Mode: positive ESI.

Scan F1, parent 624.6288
# main peaks (> 10 %)
55.0542 [C4H7+] / 57.0699 [C4H9+] / 58.0730 / 60.0440 [C2H6NO+] / 67.0547 [C5H7+] / 69.0327 [C4H5O+] / 69.0700 [C5H9+] / 70.0652 [C4H8N+] / 71.0859 [C5H11+] / 72.0895 / 85.0999 / 86.1049 / 88.0752 [C4H10NO+] / 95.0848 [C7H11+] / 97.0895 / 97.1004 [C7H13+] / 102.0907 [C5H12NO+] / 106.0855 [C4H12NO2+] / 163.1479 [C12H19+] / 311.2940 [C20H39O2+] / 312.2988 / 340.3533
Result: Ion formula C40H82NO3+; adduct and structure open. Observed at 701 s.
Possible structures for C40H81NO3 [M+H]+ (probability): 2-[2-hydroxyethyl(octadecyl)amino]ethyl octadecanoate, CCCCCCCCCCCCCCCCCCN(CCO)CCOC(=O)CCCCCCCCCCCCCCCCC: 0.48; not listed: 0.52

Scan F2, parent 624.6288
# main peaks (> 10 %)
57.0694 [C4H9+] / 58.0650 [C3H8N+] / 67.0525 / 69.0692 [C5H9+] / 70.0646 [C4H8N+] / 71.0853 [C5H11+] / 72.0534 / 85.1012 [C6H13+] / 86.1034 / 88.0751 [C4H10NO+] / 95.0863 [C7H11+] / 102.0900 / 109.0985 / 125.0947 / 139.1105 / 266.2864 / 280.2990 [C19H38N+] / 311.2932 [C20H39O2+] / 312.2984 / 340.3532
# other peaks (≤ 10 %)
341.3695 / 624.6331 [C40H82NO3+ (precursor)]
Result: Ion formula C40H82NO3+; adduct and structure open. Class: Fatty Acyls. Observed at 703 s.
Possible structures for C40H81NO3 [M+H]+ (probability): 2-[2-hydroxyethyl(octadecyl)amino]ethyl octadecanoate, CCCCCCCCCCCCCCCCCCN(CCO)CCOC(=O)CCCCCCCCCCCCCCCCC: 0.48; not listed: 0.52

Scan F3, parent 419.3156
# main peaks (> 10 %)
57.0696 [C4H9+] / 65.0364 / 71.0850 [C5H11+] / 85.0996 / 121.0292 [C7H5O2+] / 149.0231 [C8H5O3+] / 185.0376
Result: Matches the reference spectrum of Diisononyl phthalate. Formula C26H42O4, ion [M+H]+, structure CC(C)CCCCCCOC(=O)c1ccccc1C(=O)OCCCCCCC(C)C. Isomers are not excluded. Observed at 703 s.

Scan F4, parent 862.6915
# main peaks (> 10 %)
67.0526 / 91.0542 [C7H7+] / 93.0709 / 155.0849 [C12H11+] / 161.1311 / 169.1011 [C13H13+] / 201.1626 [C15H21+] / 213.1234 / 241.1958 [C18H25+] / 268.2144 / 275.2362 [C19H31O+] / 285.2392 / 286.2495 / 309.2430 [C19H33O3+] / 315.1913 / 543.4396 [C35H59O4+] / 544.4380 [C34H58NO4+] / 545.4642 / 569.4578 [C37H61O4+] / 617.4557 [C41H61O4+] / 845.6641 [C55H89O6+ (loss of NH3)] / 862.6903 [C55H92NO6+ (precursor)]
Result: Lipid: TG 52:9 (C55H88O6, [M+NH4]+). Observed at 703 s.

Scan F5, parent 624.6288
# main peaks (> 10 %)
57.0702 [C4H9+] / 59.0624 / 67.0539 [C5H7+] / 69.0700 [C5H9+] / 70.0649 [C4H8N+] / 71.0854 [C5H11+] / 81.0701 [C6H9+] / 88.0750 [C4H10NO+] / 102.0914 [C5H12NO+] / 103.0950 / 118.0864 [C5H12NO2+] / 121.0869 / 218.1882 / 311.2925 [C20H39O2+] / 340.3563 [C22H46NO+] / 341.3580
# other peaks (≤ 10 %)
83.0846 [C6H11+] / 486.4110
Result: Ion formula C40H82NO3+; adduct and structure open. Observed at 704 s.
Possible structures for C40H81NO3 [M+H]+ (probability): 2-[2-hydroxyethyl(octadecyl)amino]ethyl octadecanoate, CCCCCCCCCCCCCCCCCCN(CCO)CCOC(=O)CCCCCCCCCCCCCCCCC: 0.48; not listed: 0.52

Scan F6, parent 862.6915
# main peaks (> 10 %)
69.0698 [C5H9+] / 81.0695 [C6H9+] / 91.0544 [C7H7+] / 95.0833 / 109.0987 / 118.0767 [C9H10+•] / 173.1315 [C13H17+] / 187.1445 / 201.1644 [C15H21+] / 215.1808 / 241.1916 / 285.2160 / 303.1952 [C19H27O3+] / 494.4065 / 543.4413 [C35H59O4+] / 544.4463 [C35H60O4+•] / 545.4428 [C34H59NO4+•] / 570.4520 [C36H60NO4+] / 598.4834 [C38H64NO4+] / 609.4512 [C39H61O5+] / 617.4522 / 862.6968 [C55H92NO6+ (precursor)]
Result: Ion formula C55H92NO6+; adduct and structure open. Observed at 704 s.

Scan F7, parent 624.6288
# main peaks (> 10 %)
55.0529 / 57.0707 [C4H9+] / 68.0494 [C4H6N+] / 70.0652 [C4H8N+] / 71.0864 [C5H11+] / 81.0709 / 82.0729 / 83.0847 [C6H11+] / 85.1011 [C6H13+] / 88.0749 [C4H10NO+] / 95.0857 [C7H11+] / 97.0999 / 102.0904 [C5H12NO+] / 110.1038 / 311.2929 [C20H39O2+] / 340.3571 [C22H46NO+] / 342.3571
# other peaks (≤ 10 %)
73.0270 / 93.0682 / 103.0928 / 171.1143 / 272.1538
Result: Ion formula C40H82NO3+; adduct and structure open. Observed at 705 s.
Possible structures for C40H81NO3 [M+H]+ (probability): 2-[2-hydroxyethyl(octadecyl)amino]ethyl octadecanoate, CCCCCCCCCCCCCCCCCCN(CCO)CCOC(=O)CCCCCCCCCCCCCCCCC: 0.48; not listed: 0.52

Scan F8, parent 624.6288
# main peaks (> 10 %)
311.2946 [C20H39O2+] / 340.3571 [C22H46NO+] / 624.6294 [C40H82NO3+ (precursor)]
# other peaks (≤ 10 %)
88.0759 [C4H10NO+] / 117.0695 [C9H9+] / 139.1108 [C9H15O+] / 292.1703 / 312.3029 / 341.3618 / 353.1878 / 359.3831 / 365.2732 / 564.4173 / 606.6181 [C40H80NO2+ (loss of H2O)] / 607.6234
Result: Tentative composition C40H82NO3+. Observed at 707 s.
Possible structures (probability): 2-[2-hydroxyethyl(octadecyl)amino]ethyl octadecanoate, CCCCCCCCCCCCCCCCCCN(CCO)CCOC(=O)CCCCCCCCCCCCCCCCC as [M+H]+: 0.30; [(Z,12R)-12-hydroxyoctadec-9-enyl] docosanoate, CCCCCCCCCCCCCCCCCCCCCC(=O)OCCCCCCCCC=CCC(O)CCCCCC as [M+NH4]+: 0.03; not listed: 0.67

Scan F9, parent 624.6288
# main peaks (> 10 %)
55.0533 [C4H7+] / 57.0704 [C4H9+] / 58.0735 / 69.0706 [C5H9+] / 70.0649 [C4H8N+] / 71.0846 [C5H11+] / 72.0800 [C4H10N+] / 81.0715 / 83.0858 [C6H11+] / 85.0999 / 88.0754 [C4H10NO+] / 102.0910 [C5H12NO+] / 109.0985 / 121.0988 / 311.2928 [C20H39O2+] / 340.3571 [C22H46NO+] / 341.3585
# other peaks (≤ 10 %)
96.0887 / 98.1049 / 296.3370 / 411.1828 / 608.3425
Result: Ion formula C40H82NO3+; adduct and structure open. Class: Fatty Acyls. Observed at 708 s.
Possible structures for C40H81NO3 [M+H]+ (probability): 2-[2-hydroxyethyl(octadecyl)amino]ethyl octadecanoate, CCCCCCCCCCCCCCCCCCN(CCO)CCOC(=O)CCCCCCCCCCCCCCCCC: 0.48; not listed: 0.52

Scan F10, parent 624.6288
# main peaks (> 10 %)
57.0706 [C4H9+] / 67.0536 [C5H7+] / 69.0695 [C5H9+] / 70.0660 [C4H8N+] / 71.0854 [C5H11+] / 85.1021 / 88.0758 [C4H10NO+] / 89.0791 / 101.0599 [C5H9O2+] / 102.0910 [C5H12NO+] / 107.0838 / 228.1763 / 311.2946 [C20H39O2+] / 386.2817
# other peaks (≤ 10 %)
60.0441 [C2H6NO+] / 81.0691 [C6H9+] / 86.1062 / 88.0384 [C3H6NO2+] / 103.0930 / 106.0857 [C4H12NO2+] / 340.3569 [C22H46NO+] / 358.3700
Result: Ion formula C40H82NO3+; adduct and structure open. Class: Fatty Acyls. Observed at 710 s.
Possible structures for C40H81NO3 [M+H]+ (probability): 2-[2-hydroxyethyl(octadecyl)amino]ethyl octadecanoate, CCCCCCCCCCCCCCCCCCN(CCO)CCOC(=O)CCCCCCCCCCCCCCCCC: 0.48; not listed: 0.52

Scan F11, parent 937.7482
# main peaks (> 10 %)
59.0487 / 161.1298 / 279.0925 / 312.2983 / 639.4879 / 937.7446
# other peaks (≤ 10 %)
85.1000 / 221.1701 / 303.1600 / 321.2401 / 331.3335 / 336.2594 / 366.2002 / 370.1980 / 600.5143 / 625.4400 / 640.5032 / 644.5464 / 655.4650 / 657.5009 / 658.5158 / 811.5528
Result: Not annotated. Observed at 711 s.

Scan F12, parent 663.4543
# main peaks (> 10 %)
495.2668 [C30H40O4P+ (loss of C12H24)] / 496.2676 / 551.3282 [C34H48O4P+ (loss of C8H16)] / 552.3322 / 553.3372 / 607.3906 [C38H56O4P+ (loss of C4H8)] / 608.3954 [C38H57O4P+•] / 609.4022 / 663.4513 [C42H64O4P+ (precursor)]
# other peaks (≤ 10 %)
57.0363 / 95.0842 / 261.1836 / 283.2637 / 327.0779 [C18H16O4P+] / 345.3182 / 383.1417 [C22H24O4P+] / 439.2082 / 440.2032 / 497.2772 / 552.2982 / 559.3795 / 639.3602
Result: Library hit: Tris(2,4-di-tert-butylphenyl)phosphate; C42H63O4P; [M+H]+; CC(C)(C)c1ccc(OP(=O)(Oc2ccc(C(C)(C)C)cc2C(C)(C)C)Oc2ccc(C(C)(C)C)cc2C(C)(C)C)c(C(C)(C)C)c1. Observed at 712 s.

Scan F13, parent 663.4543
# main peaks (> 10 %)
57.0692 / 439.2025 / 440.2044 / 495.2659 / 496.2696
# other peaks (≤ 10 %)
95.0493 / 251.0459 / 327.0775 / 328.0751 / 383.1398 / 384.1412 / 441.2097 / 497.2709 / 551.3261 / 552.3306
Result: Unknown. Observed at 712 s.

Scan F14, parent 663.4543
# main peaks (> 10 %)
57.0701 [C4H9+] / 327.0782 [C18H16O4P+] / 328.0810 / 383.1398 [C22H24O4P+] / 384.1435 / 439.2050 [C26H32O4P+]
# other peaks (≤ 10 %)
58.0750 / 65.0386 / 91.0533 / 105.0683 / 107.0071 / 147.1158 / 152.0607 / 189.1259 / 251.0474 [C12H12O4P+] / 358.2811 / 364.1876 / 440.2082 / 495.2620 / 495.3033 / 496.2632 / 543.3911
Result: Likely formula C42H63O4P ([M+H]+, ion C42H64O4P+). Observed at 712 s.
Possible structures for C42H63O4P [M+H]+ (probability): Tris(2,4-di-tert-butylphenyl)phosphate, CC(C)(C)c1ccc(OP(=O)(Oc2ccc(C(C)(C)C)cc2C(C)(C)C)Oc2ccc(C(C)(C)C)cc2C(C)(C)C)c(C(C)(C)C)c1: 0.46; tris[2-(2,4,4-trimethylpentan-2-yl)phenyl] phosphate, CC(C)(C)CC(C)(C)c1ccccc1OP(=O)(Oc1ccccc1C(C)(C)CC(C)(C)C)Oc1ccccc1C(C)(C)CC(C)(C)C: 0.05; not listed: 0.49

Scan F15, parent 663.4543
# main peaks (> 10 %)
57.0701 [C4H9+] / 327.0782 [C18H16O4P+] / 328.0822 / 383.1416 [C22H24O4P+] / 439.2044 [C26H32O4P+]
# other peaks (≤ 10 %)
58.0731 / 91.0539 [C7H7+] / 105.0681 / 147.1161 / 215.0254 / 251.0455 [C12H12O4P+] / 307.1091 [C16H20O4P+] / 329.0817 / 384.1441 / 385.1453 / 440.2084 / 495.2631
Result: Likely formula C42H63O4P ([M+H]+, ion C42H64O4P+). Class: Organic phosphoric acids and derivatives. Observed at 713 s.
Possible structures for C42H63O4P [M+H]+ (probability): Tris(2,4-di-tert-butylphenyl)phosphate, CC(C)(C)c1ccc(OP(=O)(Oc2ccc(C(C)(C)C)cc2C(C)(C)C)Oc2ccc(C(C)(C)C)cc2C(C)(C)C)c(C(C)(C)C)c1: 0.47; tris[2-(2,4,4-trimethylpentan-2-yl)phenyl] phosphate, CC(C)(C)CC(C)(C)c1ccccc1OP(=O)(Oc1ccccc1C(C)(C)CC(C)(C)C)Oc1ccccc1C(C)(C)CC(C)(C)C: 0.05; not listed: 0.48

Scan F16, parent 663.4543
# main peaks (> 10 %)
495.2669 [C30H40O4P+ (loss of C12H24)] / 496.2693 / 551.3281 [C34H48O4P+ (loss of C8H16)] / 552.3310 / 607.3918 [C38H56O4P+ (loss of C4H8)] / 608.3936 / 663.4538 [C42H64O4P+ (precursor)]
# other peaks (≤ 10 %)
57.0691 / 327.0761 [C18H16O4P+] / 383.1413 [C22H24O4P+] / 439.2016 [C26H32O4P+] / 497.2710 / 553.3360 / 609.3992
Result: [M+H]+ of Tris(2,4-di-tert-butylphenyl)phosphate (C42H63O4P); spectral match. CC(C)(C)c1ccc(OP(=O)(Oc2ccc(C(C)(C)C)cc2C(C)(C)C)Oc2ccc(C(C)(C)C)cc2C(C)(C)C)c(C(C)(C)C)c1 Regioisomers cannot be ruled out by MS2. Observed at 714 s.

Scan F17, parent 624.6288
# main peaks (> 10 %)
57.0697 [C4H9+] / 58.0652 [C3H8N+] / 70.0647 [C4H8N+] / 71.0856 [C5H11+] / 81.0695 [C6H9+] / 85.1018 [C6H13+] / 88.0751 [C4H10NO+] / 98.0678 / 102.0912 [C5H12NO+] / 109.1012 [C8H13+] / 311.2939 [C20H39O2+] / 340.3574 [C22H46NO+]
# other peaks (≤ 10 %)
69.0703 [C5H9+] / 83.0853 [C6H11+] / 95.0860 [C7H11+] / 161.1201 / 312.2993 / 332.3266 / 341.3618 / 341.3956 / 342.3688 / 356.3548
Result: Ion formula C40H82NO3+; adduct and structure open. Observed at 715 s.
Possible structures for C40H81NO3 [M+H]+ (probability): 2-[2-hydroxyethyl(octadecyl)amino]ethyl octadecanoate, CCCCCCCCCCCCCCCCCCN(CCO)CCOC(=O)CCCCCCCCCCCCCCCCC: 0.48; not listed: 0.52

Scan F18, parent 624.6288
# main peaks (> 10 %)
57.0696 [C4H9+] / 58.0732 / 70.0651 [C4H8N+] / 71.0865 / 73.0283 [C3H5O2+] / 81.0708 / 83.0851 [C6H11+] / 85.0997 / 88.0755 [C4H10NO+] / 89.0791 / 102.0907 [C5H12NO+] / 119.0847 [C9H11+] / 123.1173 [C9H15+] / 311.2947 [C20H39O2+] / 311.3100 / 312.2990 / 340.3566 [C22H46NO+] / 341.3641
# other peaks (≤ 10 %)
69.0674 / 284.2955 [C18H38NO+] / 342.3152 / 358.3627
Result: Ion formula C40H82NO3+; adduct and structure open. Observed at 716 s.
Possible structures for C40H81NO3 [M+H]+ (probability): 2-[2-hydroxyethyl(octadecyl)amino]ethyl octadecanoate, CCCCCCCCCCCCCCCCCCN(CCO)CCOC(=O)CCCCCCCCCCCCCCCCC: 0.48; not listed: 0.52

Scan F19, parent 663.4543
# main peaks (> 10 %)
495.2646 [C30H40O4P+ (loss of C12H24)] / 551.3281 [C34H48O4P+ (loss of C8H16)] / 552.3323 / 607.3905 [C38H56O4P+ (loss of C4H8)] / 608.3954 / 663.4540 [C42H64O4P+ (precursor)]
# other peaks (≤ 10 %)
57.0702 / 327.0781 [C18H16O4P+] / 383.1392 [C22H24O4P+] / 439.2025 [C26H32O4P+] / 496.2687 / 553.3356 / 609.3977 / 610.4023
Result: Putatively Tris(2,4-di-tert-butylphenyl)phosphate (C42H63O4P, [M+H]+): CC(C)(C)c1ccc(OP(=O)(Oc2ccc(C(C)(C)C)cc2C(C)(C)C)Oc2ccc(C(C)(C)C)cc2C(C)(C)C)c(C(C)(C)C)c1. Observed at 717 s.

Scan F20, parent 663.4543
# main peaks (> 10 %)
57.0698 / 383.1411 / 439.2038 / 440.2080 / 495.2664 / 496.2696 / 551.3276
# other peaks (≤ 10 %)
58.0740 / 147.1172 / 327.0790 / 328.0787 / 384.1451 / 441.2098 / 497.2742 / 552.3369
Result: Unknown. Observed at 718 s.

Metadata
Source: Tunicata
Mass spectrometer: 6545 Q-TOF LC/MS
Preparation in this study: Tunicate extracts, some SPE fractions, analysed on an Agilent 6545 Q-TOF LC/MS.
Method: Agilent 6545 Q-TOF LC/MS
Material: tunicate
Study: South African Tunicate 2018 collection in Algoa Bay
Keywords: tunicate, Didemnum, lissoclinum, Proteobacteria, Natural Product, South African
